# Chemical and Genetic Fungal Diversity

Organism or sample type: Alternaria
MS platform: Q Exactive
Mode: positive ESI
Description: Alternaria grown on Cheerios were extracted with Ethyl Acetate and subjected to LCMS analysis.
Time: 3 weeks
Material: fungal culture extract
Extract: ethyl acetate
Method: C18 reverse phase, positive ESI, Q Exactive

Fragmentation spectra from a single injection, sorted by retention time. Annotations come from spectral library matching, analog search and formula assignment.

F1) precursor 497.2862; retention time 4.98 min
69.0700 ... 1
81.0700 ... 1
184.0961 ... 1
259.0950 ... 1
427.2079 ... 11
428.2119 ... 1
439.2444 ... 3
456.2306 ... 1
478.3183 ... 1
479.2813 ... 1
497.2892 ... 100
Ion C28H42NaO6+, likely [M+Na]+ of C28H42O6; structure open. Confidence 0.92.
Peak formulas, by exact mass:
- 69.0700 C5H9+
- 81.0700 C6H9+
- 427.2079 C23H32NaO6+ (C5H10 lost)
- 439.2444 C25H36NaO5+ (C3H6O lost)
- 497.2892 C28H42NaO6+ (precursor)

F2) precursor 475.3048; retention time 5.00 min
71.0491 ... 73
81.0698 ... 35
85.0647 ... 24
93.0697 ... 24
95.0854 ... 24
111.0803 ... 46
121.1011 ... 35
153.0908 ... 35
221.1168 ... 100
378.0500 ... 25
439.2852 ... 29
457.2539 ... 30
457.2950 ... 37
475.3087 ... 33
Tentative composition C28H43O6+. Confidence 0.89.
Peak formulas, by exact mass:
- 71.0491 C4H7O+
- 81.0698 C6H9+
- 85.0647 C5H9O+
- 93.0697 C7H9+
- 95.0854 C7H11+
- 111.0803 C7H11O+
- 153.0908 C9H13O2+
- 221.1168 C13H17O3+
- 439.2852 C28H39O4+ (2 H2O lost)
- 457.2950 C28H41O5+ (H2O lost)
- 475.3087 C28H43O6+ (precursor)

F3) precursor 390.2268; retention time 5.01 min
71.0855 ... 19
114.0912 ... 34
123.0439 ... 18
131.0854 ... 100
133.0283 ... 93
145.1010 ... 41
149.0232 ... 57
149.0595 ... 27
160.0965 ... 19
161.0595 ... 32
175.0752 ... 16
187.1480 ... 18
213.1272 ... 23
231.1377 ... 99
The ion is C22H32NO5+. Confidence 1.00.
Peak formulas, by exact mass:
- 71.0855 C5H11+
- 114.0912 C6H12NO+
- 123.0439 C7H7O2+
- 131.0854 C10H11+
- 133.0283 C8H5O2+
- 145.1010 C11H13+
- 149.0232 C8H5O3+
- 149.0595 C9H9O2+
- 160.0965 C7H14NO3+
- 161.0595 C10H9O2+
- 175.0752 C11H11O2+
- 187.1480 C14H19+
- 213.1272 C15H17O+
- 231.1377 C15H19O2+

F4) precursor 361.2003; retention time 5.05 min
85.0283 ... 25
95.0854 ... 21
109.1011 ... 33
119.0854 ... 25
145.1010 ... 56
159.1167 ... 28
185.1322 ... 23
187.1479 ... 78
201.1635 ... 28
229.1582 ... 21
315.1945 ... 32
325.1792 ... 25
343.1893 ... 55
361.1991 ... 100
The ion is C21H29O5+. Confidence 1.00.
Peak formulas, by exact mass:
- 85.0283 C4H5O2+
- 95.0854 C7H11+
- 109.1011 C8H13+
- 119.0854 C9H11+
- 145.1010 C11H13+
- 159.1167 C12H15+
- 185.1322 C14H17+
- 187.1479 C14H19+
- 201.1635 C15H21+
- 229.1582 C16H21O+
- 315.1945 C20H27O3+ (CH2O2 lost)
- 325.1792 C21H25O3+ (2 H2O lost)
- 343.1893 C21H27O4+ (H2O lost)
- 361.1991 C21H29O5+ (precursor)

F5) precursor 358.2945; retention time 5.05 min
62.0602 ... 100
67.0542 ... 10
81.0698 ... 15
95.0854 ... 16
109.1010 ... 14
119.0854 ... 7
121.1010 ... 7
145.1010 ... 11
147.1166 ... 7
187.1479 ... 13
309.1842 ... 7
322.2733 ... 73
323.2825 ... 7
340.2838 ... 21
The ion is C20H40NO4+. Confidence 0.99.
Peak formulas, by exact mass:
- 62.0602 C2H8NO+
- 67.0542 C5H7+
- 81.0698 C6H9+
- 95.0854 C7H11+
- 109.1010 C8H13+
- 119.0854 C9H11+
- 145.1010 C11H13+
- 147.1166 C11H15+
- 187.1479 C14H19+
- 322.2733 C20H36NO2+ (2 H2O lost)
- 340.2838 C20H38NO3+ (H2O lost)

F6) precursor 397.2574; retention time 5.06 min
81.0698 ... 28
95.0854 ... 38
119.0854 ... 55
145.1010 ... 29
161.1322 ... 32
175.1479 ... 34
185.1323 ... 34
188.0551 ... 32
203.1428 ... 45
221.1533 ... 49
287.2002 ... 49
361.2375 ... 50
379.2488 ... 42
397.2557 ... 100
The ion is C22H37O6+. Confidence 0.95.
Peak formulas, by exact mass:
- 81.0698 C6H9+
- 95.0854 C7H11+
- 119.0854 C9H11+
- 145.1010 C11H13+
- 161.1322 C12H17+
- 175.1479 C13H19+
- 185.1323 C14H17+
- 203.1428 C14H19O+
- 221.1533 C14H21O2+
- 287.2002 C19H27O2+
- 361.2375 C22H33O4+ (2 H2O lost)
- 397.2557 C22H37O6+ (precursor)

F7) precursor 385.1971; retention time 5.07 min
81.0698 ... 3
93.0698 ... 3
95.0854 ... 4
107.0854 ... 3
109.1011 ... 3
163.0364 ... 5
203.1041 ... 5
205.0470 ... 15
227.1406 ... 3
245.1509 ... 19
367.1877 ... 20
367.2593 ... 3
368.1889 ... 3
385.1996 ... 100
Ion C21H30NaO5+, likely [M+Na]+ of C21H30O5; structure open. Confidence 0.94.
Peak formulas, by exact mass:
- 81.0698 C6H9+
- 93.0698 C7H9+
- 95.0854 C7H11+
- 107.0854 C8H11+
- 109.1011 C8H13+
- 163.0364 C7H8NaO3+
- 203.1041 C11H16NaO2+
- 205.0470 C9H10NaO4+
- 227.1406 C14H20NaO+
- 245.1509 C14H22NaO2+
- 367.1877 C21H28NaO4+ (H2O lost)
- 385.1996 C21H30NaO5+ (precursor)

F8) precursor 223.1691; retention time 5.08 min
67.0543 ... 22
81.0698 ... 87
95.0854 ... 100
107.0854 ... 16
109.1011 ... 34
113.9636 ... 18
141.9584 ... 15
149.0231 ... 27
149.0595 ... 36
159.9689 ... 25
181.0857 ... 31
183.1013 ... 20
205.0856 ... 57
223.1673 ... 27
The ion is C14H23O2+. Confidence 1.00.
Peak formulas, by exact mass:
- 67.0543 C5H7+
- 81.0698 C6H9+
- 95.0854 C7H11+
- 107.0854 C8H11+
- 109.1011 C8H13+
- 223.1673 C14H23O2+ (precursor)

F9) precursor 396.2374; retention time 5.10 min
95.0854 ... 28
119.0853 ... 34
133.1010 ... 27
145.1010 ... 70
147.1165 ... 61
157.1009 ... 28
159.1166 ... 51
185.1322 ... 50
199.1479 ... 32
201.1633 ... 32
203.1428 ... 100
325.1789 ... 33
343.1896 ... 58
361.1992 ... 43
The ion is C21H34NO6+. Confidence 1.00.
Peak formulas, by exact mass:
- 95.0854 C7H11+
- 119.0853 C9H11+
- 133.1010 C10H13+
- 145.1010 C11H13+
- 147.1165 C11H15+
- 157.1009 C12H13+
- 159.1166 C12H15+
- 185.1322 C14H17+
- 199.1479 C15H19+
- 201.1633 C15H21+
- 203.1428 C14H19O+
- 325.1789 C21H25O3+ (H9NO3 lost)
- 343.1896 C21H27O4+ (2 H2O + NH3 lost)
- 361.1992 C21H29O5+ (H2O + NH3 lost)

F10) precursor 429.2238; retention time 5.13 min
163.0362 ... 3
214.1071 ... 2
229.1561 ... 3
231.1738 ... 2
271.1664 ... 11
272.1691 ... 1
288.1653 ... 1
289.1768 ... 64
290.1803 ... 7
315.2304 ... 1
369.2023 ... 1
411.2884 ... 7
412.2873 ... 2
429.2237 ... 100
Ion C23H34NaO6+, likely [M+Na]+ of C23H34O6; structure open. Confidence 0.94.
Peak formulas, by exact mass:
- 163.0362 C7H8NaO3+
- 229.1561 C14H22NaO+
- 271.1664 C16H24NaO2+
- 289.1768 C16H26NaO3+
- 429.2237 C23H34NaO6+ (precursor)

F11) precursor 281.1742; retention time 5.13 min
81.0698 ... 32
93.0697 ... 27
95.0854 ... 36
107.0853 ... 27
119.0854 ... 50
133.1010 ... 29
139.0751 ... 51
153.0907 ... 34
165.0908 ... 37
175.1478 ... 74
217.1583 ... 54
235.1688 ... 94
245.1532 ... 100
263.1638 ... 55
Ion C16H25O4+, likely [M+H]+ of C16H24O4; structure open. Confidence 0.97.
Possible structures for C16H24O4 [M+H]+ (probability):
- CC1CCCC=CC2CC(O)CC2C(O)C=CC(=O)O1 24%
- CC12CCC3C(C)(C(=O)O)CCCC3(C)C1CC(=O)O2 3%
- other 73%
Peak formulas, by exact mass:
- 81.0698 C6H9+
- 93.0697 C7H9+
- 95.0854 C7H11+
- 107.0853 C8H11+
- 119.0854 C9H11+
- 133.1010 C10H13+
- 139.0751 C8H11O2+
- 153.0907 C9H13O2+
- 165.0908 C10H13O2+
- 175.1478 C13H19+
- 217.1583 C15H21O+ (CH2O2 + H2O lost)
- 235.1688 C15H23O2+ (CH2O2 lost)
- 245.1532 C16H21O2+ (2 H2O lost)
- 263.1638 C16H23O3+ (H2O lost)

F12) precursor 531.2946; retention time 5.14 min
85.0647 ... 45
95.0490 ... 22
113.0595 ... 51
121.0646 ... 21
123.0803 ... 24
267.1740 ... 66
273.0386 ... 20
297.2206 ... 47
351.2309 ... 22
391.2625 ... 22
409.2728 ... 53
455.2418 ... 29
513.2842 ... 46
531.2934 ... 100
The ion is C30H43O8+. Confidence 0.98.
Peak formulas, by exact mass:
- 85.0647 C5H9O+
- 95.0490 C6H7O+
- 113.0595 C6H9O2+
- 121.0646 C8H9O+
- 123.0803 C8H11O+
- 267.1740 C19H23O+
- 273.0386 C14H9O6+
- 297.2206 C21H29O+
- 351.2309 C24H31O2+
- 391.2625 C27H35O2+
- 409.2728 C27H37O3+
- 455.2418 C27H35O6+ (C3H8O2 lost)
- 513.2842 C30H41O7+ (H2O lost)
- 531.2934 C30H43O8+ (precursor)

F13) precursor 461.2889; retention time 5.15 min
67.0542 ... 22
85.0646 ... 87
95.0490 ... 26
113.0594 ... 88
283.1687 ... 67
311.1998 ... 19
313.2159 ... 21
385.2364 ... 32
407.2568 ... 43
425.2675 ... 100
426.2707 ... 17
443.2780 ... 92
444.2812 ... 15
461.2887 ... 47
The ion is C27H41O6+. Confidence 1.00.
Peak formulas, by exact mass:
- 67.0542 C5H7+
- 85.0646 C5H9O+
- 95.0490 C6H7O+
- 113.0594 C6H9O2+
- 283.1687 C19H23O2+
- 311.1998 C21H27O2+
- 313.2159 C21H29O2+
- 385.2364 C24H33O4+ (C3H8O2 lost)
- 407.2568 C27H35O3+ (3 H2O lost)
- 425.2675 C27H37O4+ (2 H2O lost)
- 443.2780 C27H39O5+ (H2O lost)
- 461.2887 C27H41O6+ (precursor)

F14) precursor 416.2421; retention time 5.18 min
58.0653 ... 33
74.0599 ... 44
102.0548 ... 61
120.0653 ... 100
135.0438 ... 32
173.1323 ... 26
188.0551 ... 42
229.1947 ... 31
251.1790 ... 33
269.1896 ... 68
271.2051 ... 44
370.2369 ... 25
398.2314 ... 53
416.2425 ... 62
Ion C24H34NO5+, likely [M+H]+ of C24H33NO5; structure open. Confidence 0.77.
Peak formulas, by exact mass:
- 58.0653 C3H8N+
- 74.0599 C3H8NO+
- 102.0548 C4H8NO2+
- 120.0653 C4H10NO3+
- 135.0438 C8H7O2+
- 173.1323 C13H17+
- 188.0551 C7H10NO5+
- 229.1947 C17H25+
- 251.1790 C19H23+
- 269.1896 C19H25O+
- 271.2051 C19H27O+
- 370.2369 C23H32NO3+ (CH2O2 lost)
- 398.2314 C24H32NO4+ (H2O lost)
- 416.2425 C24H34NO5+ (precursor)

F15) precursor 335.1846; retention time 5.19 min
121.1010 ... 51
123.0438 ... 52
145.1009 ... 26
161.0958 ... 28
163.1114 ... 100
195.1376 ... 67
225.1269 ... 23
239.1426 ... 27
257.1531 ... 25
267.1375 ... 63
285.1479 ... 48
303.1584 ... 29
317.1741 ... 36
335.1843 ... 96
The ion is C19H27O5+. Confidence 1.00.
Peak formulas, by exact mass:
- 123.0438 C7H7O2+
- 145.1009 C11H13+
- 161.0958 C11H13O+
- 163.1114 C11H15O+
- 195.1376 C12H19O2+
- 225.1269 C16H17O+
- 239.1426 C17H19O+ (C2H8O4 lost)
- 257.1531 C17H21O2+ (C2H6O3 lost)
- 267.1375 C18H19O2+ (CH8O3 lost)
- 285.1479 C18H21O3+ (CH6O2 lost)
- 303.1584 C18H23O4+ (CH4O lost)
- 317.1741 C19H25O4+ (H2O lost)
- 335.1843 C19H27O5+ (precursor)

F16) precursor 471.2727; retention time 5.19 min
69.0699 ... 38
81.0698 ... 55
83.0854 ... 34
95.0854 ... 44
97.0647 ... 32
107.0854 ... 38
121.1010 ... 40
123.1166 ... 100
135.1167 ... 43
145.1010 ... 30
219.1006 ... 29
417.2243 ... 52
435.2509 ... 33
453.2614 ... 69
The ion is C28H39O6+. Confidence 0.97.
Peak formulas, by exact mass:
- 69.0699 C5H9+
- 81.0698 C6H9+
- 83.0854 C6H11+
- 95.0854 C7H11+
- 97.0647 C6H9O+
- 107.0854 C8H11+
- 123.1166 C9H15+
- 135.1167 C10H15+
- 145.1010 C11H13+
- 219.1006 C13H15O3+
- 435.2509 C28H35O4+ (2 H2O lost)
- 453.2614 C28H37O5+ (H2O lost)

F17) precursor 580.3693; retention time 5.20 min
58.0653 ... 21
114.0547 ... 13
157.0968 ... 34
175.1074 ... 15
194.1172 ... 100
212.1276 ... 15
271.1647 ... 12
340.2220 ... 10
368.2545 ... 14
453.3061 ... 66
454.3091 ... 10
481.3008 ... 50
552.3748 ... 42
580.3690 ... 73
C29H49N5O7, seen as [M+H]+. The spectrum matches 3-L-Valinedestruxin B, C12CCCN1C(=O)C(CC(C)C)OC(=O)CCNC(=O)C(C)N(C)C(=O)C(C(C)C)NC(=O)C(C(C)CC)NC2=O (MSI level 2). A positional isomer or stereoisomer could give the same spectrum.
Peak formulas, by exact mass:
- 58.0653 C3H8N+
- 114.0547 C5H8NO2+
- 157.0968 C7H13N2O2+
- 175.1074 C7H15N2O3+
- 194.1172 C11H16NO2+
- 212.1276 C11H18NO3+
- 271.1647 C13H23N2O4+
- 340.2220 C17H30N3O4+
- 368.2545 C19H34N3O4+
- 453.3061 C23H41N4O5+
- 481.3008 C24H41N4O6+ (C5H9NO lost)
- 552.3748 C28H50N5O6+ (CO lost)
- 580.3690 C29H50N5O7+ (precursor)

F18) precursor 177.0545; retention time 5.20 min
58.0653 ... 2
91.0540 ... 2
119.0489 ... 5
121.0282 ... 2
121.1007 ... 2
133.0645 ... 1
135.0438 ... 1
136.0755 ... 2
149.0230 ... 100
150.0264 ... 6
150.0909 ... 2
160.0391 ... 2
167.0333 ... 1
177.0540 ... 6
The ion is C10H9O3+. May be an in-source fragment. Confidence 0.96.
Peak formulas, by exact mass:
- 119.0489 C8H7O+ (C2H2O2 lost)
- 149.0230 C8H5O3+ (C2H4 lost)
- 177.0540 C10H9O3+ (precursor)

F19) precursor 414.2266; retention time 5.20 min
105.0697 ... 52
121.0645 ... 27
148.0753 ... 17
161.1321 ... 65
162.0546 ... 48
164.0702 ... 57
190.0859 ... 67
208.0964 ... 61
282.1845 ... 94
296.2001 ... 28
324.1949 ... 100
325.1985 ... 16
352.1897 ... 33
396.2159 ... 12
The ion is C24H32NO5+. Confidence 0.99.
Peak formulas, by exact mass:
- 105.0697 C8H9+
- 121.0645 C8H9O+
- 148.0753 C9H10NO+
- 161.1321 C12H17+
- 162.0546 C9H8NO2+
- 164.0702 C9H10NO2+
- 190.0859 C11H12NO2+
- 208.0964 C11H14NO3+
- 282.1845 C19H24NO+
- 296.2001 C20H26NO+
- 324.1949 C21H26NO2+ (C3H6O3 lost)
- 352.1897 C22H26NO3+ (C2H6O2 lost)
- 396.2159 C24H30NO4+ (H2O lost)

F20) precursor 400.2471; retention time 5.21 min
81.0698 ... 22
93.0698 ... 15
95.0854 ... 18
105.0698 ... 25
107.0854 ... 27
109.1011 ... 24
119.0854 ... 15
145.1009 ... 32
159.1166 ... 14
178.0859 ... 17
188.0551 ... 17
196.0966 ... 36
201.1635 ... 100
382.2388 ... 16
C24H33NO4, [M+H]+: Altersetin or an isomer (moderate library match). CC=CC=CC1C=CC2CC(C)CCC2C1(C)C(O)=C1C(=O)C(C(C)O)N=C1O The spectrum does not separate it from CC=CC=CC1C=CC2CC(C)CCC2C1(C)C(=O)c1c(O)[nH]c(C(C)O)c1O.
Peak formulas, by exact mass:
- 81.0698 C6H9+
- 93.0698 C7H9+
- 95.0854 C7H11+
- 105.0698 C8H9+
- 107.0854 C8H11+
- 109.1011 C8H13+
- 119.0854 C9H11+
- 145.1009 C11H13+
- 159.1166 C12H15+
- 178.0859 C10H12NO2+
- 196.0966 C10H14NO3+
- 201.1635 C15H21+

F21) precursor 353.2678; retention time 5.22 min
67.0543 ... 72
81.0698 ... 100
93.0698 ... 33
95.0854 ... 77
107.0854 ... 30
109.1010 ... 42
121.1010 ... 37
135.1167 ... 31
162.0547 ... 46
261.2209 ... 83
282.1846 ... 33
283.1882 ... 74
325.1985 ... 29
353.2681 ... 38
[M+H]+ of MG 18:3, C21H36O4. Confidence 0.91.
Peak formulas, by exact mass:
- 67.0543 C5H7+
- 81.0698 C6H9+
- 93.0698 C7H9+
- 95.0854 C7H11+
- 107.0854 C8H11+
- 109.1010 C8H13+
- 135.1167 C10H15+
- 261.2209 C18H29O+ (C3H8O3 lost)
- 353.2681 C21H37O4+ (precursor)

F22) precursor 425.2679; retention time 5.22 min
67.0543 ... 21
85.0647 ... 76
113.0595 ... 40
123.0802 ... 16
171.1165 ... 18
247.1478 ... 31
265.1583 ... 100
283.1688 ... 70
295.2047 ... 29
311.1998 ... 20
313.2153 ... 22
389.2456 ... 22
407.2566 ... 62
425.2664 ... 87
Tentative composition C27H37O4+. Confidence 0.83.
Peak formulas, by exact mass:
- 67.0543 C5H7+
- 85.0647 C5H9O+
- 113.0595 C6H9O2+
- 123.0802 C8H11O+
- 171.1165 C13H15+
- 247.1478 C19H19+
- 265.1583 C19H21O+
- 283.1688 C19H23O2+
- 295.2047 C21H27O+
- 311.1998 C21H27O2+
- 313.2153 C21H29O2+
- 389.2456 C27H33O2+ (2 H2O lost)
- 407.2566 C27H35O3+ (H2O lost)
- 425.2664 C27H37O4+ (precursor)

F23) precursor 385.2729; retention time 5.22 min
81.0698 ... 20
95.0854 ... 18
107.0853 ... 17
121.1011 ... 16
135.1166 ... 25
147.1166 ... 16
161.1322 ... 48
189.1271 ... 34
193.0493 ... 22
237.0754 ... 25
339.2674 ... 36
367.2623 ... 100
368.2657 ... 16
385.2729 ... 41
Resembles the [M+H-H2O]+ spectrum of Methyl Deoxycholate (COC(=O)CCC(C)C1CCC2C3CCC4CC(O)CCC4(C)C3CC(O)C12C, m/z 389.3050); the precursor differs by -H4. Ion formula C25H37O3+. The formula is firmer than the structure.
Peak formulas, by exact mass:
- 81.0698 C6H9+
- 95.0854 C7H11+
- 107.0853 C8H11+
- 135.1166 C10H15+
- 147.1166 C11H15+
- 161.1322 C12H17+
- 339.2674 C24H35O+ (CH2O2 lost)
- 367.2623 C25H35O2+ (H2O lost)
- 385.2729 C25H37O3+ (precursor)

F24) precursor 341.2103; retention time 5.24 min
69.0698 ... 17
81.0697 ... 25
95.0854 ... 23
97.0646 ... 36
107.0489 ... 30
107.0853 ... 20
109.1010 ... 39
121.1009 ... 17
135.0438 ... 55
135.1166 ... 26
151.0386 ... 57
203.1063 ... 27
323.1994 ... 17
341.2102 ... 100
The ion is C22H29O3+. Confidence 1.00.
Peak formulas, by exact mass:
- 69.0698 C5H9+
- 81.0697 C6H9+
- 95.0854 C7H11+
- 97.0646 C6H9O+
- 107.0489 C7H7O+
- 107.0853 C8H11+
- 109.1010 C8H13+
- 135.0438 C8H7O2+
- 135.1166 C10H15+
- 151.0386 C8H7O3+
- 203.1063 C13H15O2+
- 323.1994 C22H27O2+ (H2O lost)
- 341.2102 C22H29O3+ (precursor)

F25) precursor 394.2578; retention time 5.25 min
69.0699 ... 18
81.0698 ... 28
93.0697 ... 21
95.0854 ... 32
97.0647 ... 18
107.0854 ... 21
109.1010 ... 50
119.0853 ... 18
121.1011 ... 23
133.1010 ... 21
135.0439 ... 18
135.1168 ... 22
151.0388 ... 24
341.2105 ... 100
Ion C22H36NO5+, likely [M+NH4]+ of C22H32O5; structure open. Confidence 0.98.
Peak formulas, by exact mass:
- 69.0699 C5H9+
- 81.0698 C6H9+
- 93.0697 C7H9+
- 95.0854 C7H11+
- 97.0647 C6H9O+
- 107.0854 C8H11+
- 109.1010 C8H13+
- 119.0853 C9H11+
- 133.1010 C10H13+
- 135.0439 C8H7O2+
- 135.1168 C10H15+
- 151.0388 C8H7O3+
- 341.2105 C22H29O3+ (2 H2O + NH3 lost)

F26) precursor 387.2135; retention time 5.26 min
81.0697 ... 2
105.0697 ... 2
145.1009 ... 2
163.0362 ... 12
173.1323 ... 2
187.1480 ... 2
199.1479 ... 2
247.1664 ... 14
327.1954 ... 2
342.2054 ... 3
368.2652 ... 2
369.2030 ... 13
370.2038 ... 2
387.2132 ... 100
Ion C21H32NaO5+, likely [M+Na]+ of C21H32O5; structure open. Confidence 0.96.
Peak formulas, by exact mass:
- 81.0697 C6H9+
- 105.0697 C8H9+
- 145.1009 C11H13+
- 163.0362 C7H8NaO3+
- 173.1323 C13H17+
- 187.1480 C14H19+
- 199.1479 C15H19+
- 247.1664 C14H24NaO2+
- 327.1954 C21H27O3+ (H5NaO2 lost)
- 369.2030 C21H30NaO4+ (H2O lost)
- 387.2132 C21H32NaO5+ (precursor)

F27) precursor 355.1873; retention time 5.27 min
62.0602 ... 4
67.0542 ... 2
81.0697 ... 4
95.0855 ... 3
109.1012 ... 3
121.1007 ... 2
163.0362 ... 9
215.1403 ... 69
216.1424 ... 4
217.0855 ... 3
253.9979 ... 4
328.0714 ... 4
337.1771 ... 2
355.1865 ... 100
Ion C20H28NaO4+, likely [M+Na]+ of C20H28O4; structure open. Confidence 0.96.
Peak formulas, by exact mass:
- 81.0697 C6H9+
- 95.0855 C7H11+
- 163.0362 C7H8NaO3+
- 215.1403 C13H20NaO+
- 217.0855 C13H13O3+
- 355.1865 C20H28NaO4+ (precursor)

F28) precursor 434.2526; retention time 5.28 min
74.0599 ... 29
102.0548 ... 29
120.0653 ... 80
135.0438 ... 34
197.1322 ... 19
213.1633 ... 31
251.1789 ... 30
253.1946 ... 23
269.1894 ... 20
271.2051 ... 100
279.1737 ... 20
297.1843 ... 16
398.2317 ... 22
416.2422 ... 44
Ion C24H36NO6+, likely [M+H]+ of C24H35NO6; structure open. Confidence 0.89.
Peak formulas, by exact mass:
- 74.0599 C3H8NO+
- 102.0548 C4H8NO2+
- 120.0653 C4H10NO3+
- 135.0438 C8H7O2+
- 197.1322 C15H17+
- 213.1633 C16H21+
- 251.1789 C19H23+
- 253.1946 C19H25+
- 269.1894 C19H25O+
- 271.2051 C19H27O+
- 297.1843 C20H25O2+
- 398.2317 C24H32NO4+ (2 H2O lost)
- 416.2422 C24H34NO5+ (H2O lost)

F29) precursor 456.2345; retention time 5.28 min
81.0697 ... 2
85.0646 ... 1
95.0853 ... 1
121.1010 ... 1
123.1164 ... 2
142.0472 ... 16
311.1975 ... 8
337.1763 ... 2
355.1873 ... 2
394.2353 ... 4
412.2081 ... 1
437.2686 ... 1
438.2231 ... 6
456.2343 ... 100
Ion C24H35NNaO6+, likely [M+Na]+ of C24H35NO6; structure open. Confidence 0.98.
Peak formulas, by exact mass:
- 81.0697 C6H9+
- 85.0646 C5H9O+
- 95.0853 C7H11+
- 123.1164 C9H15+
- 142.0472 C4H9NNaO3+
- 311.1975 C19H28NaO2+
- 337.1763 C20H26NaO3+
- 355.1873 C20H28NaO4+
- 394.2353 C23H33NNaO3+ (CH2O3 lost)
- 412.2081 C22H31NNaO5+ (C2H4O lost)
- 438.2231 C24H33NNaO5+ (H2O lost)
- 456.2343 C24H35NNaO6+ (precursor)

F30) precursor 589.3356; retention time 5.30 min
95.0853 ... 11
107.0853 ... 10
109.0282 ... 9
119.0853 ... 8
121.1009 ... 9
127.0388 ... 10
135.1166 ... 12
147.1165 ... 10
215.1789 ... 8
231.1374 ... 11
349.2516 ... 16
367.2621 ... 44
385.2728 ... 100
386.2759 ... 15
Ion C33H49O9+, likely [M+H]+ of C33H48O9; structure open. Confidence 0.91.
Peak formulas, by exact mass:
- 95.0853 C7H11+
- 107.0853 C8H11+
- 109.0282 C6H5O2+
- 119.0853 C9H11+
- 127.0388 C6H7O3+
- 135.1166 C10H15+
- 147.1165 C11H15+
- 215.1789 C16H23+
- 231.1374 C15H19O2+
- 349.2516 C25H33O+
- 367.2621 C25H35O2+
- 385.2728 C25H37O3+

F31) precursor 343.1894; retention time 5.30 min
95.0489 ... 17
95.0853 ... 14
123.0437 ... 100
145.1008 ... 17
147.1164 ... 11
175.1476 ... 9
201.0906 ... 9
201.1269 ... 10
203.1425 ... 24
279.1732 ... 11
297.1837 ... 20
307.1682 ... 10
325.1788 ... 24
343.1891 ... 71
The ion is C21H27O4+. Confidence 1.00.
Peak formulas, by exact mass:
- 95.0489 C6H7O+
- 95.0853 C7H11+
- 123.0437 C7H7O2+
- 145.1008 C11H13+
- 147.1164 C11H15+
- 175.1476 C13H19+
- 201.0906 C13H13O2+
- 201.1269 C14H17O+
- 203.1425 C14H19O+
- 279.1732 C20H23O+ (CH2O2 + H2O lost)
- 297.1837 C20H25O2+ (CH2O2 lost)
- 307.1682 C21H23O2+ (2 H2O lost)
- 325.1788 C21H25O3+ (H2O lost)
- 343.1891 C21H27O4+ (precursor)

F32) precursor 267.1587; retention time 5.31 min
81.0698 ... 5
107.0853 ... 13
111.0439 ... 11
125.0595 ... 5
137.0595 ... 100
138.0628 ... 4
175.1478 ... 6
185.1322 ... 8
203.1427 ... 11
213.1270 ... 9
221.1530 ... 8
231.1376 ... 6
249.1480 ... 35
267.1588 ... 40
The ion is C15H23O4+. Confidence 1.00.
Peak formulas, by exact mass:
- 81.0698 C6H9+
- 107.0853 C8H11+
- 111.0439 C6H7O2+
- 125.0595 C7H9O2+
- 137.0595 C8H9O2+
- 175.1478 C13H19+ (C2H4O4 lost)
- 185.1322 C14H17+ (CH6O4 lost)
- 203.1427 C14H19O+ (CH2O2 + H2O lost)
- 213.1270 C15H17O+ (3 H2O lost)
- 221.1530 C14H21O2+ (CH2O2 lost)
- 231.1376 C15H19O2+ (2 H2O lost)
- 249.1480 C15H21O3+ (H2O lost)
- 267.1588 C15H23O4+ (precursor)

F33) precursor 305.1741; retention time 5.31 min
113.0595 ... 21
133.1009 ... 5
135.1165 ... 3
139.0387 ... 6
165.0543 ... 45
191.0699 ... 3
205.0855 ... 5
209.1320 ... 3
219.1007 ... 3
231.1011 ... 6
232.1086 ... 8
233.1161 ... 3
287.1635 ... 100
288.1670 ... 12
The ion is C18H25O4+. Confidence 1.00.
Peak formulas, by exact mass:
- 113.0595 C6H9O2+
- 133.1009 C10H13+
- 139.0387 C7H7O3+
- 165.0543 C9H9O3+
- 205.0855 C12H13O3+
- 231.1011 C14H15O3+ (C4H10O lost)
- 287.1635 C18H23O3+ (H2O lost)
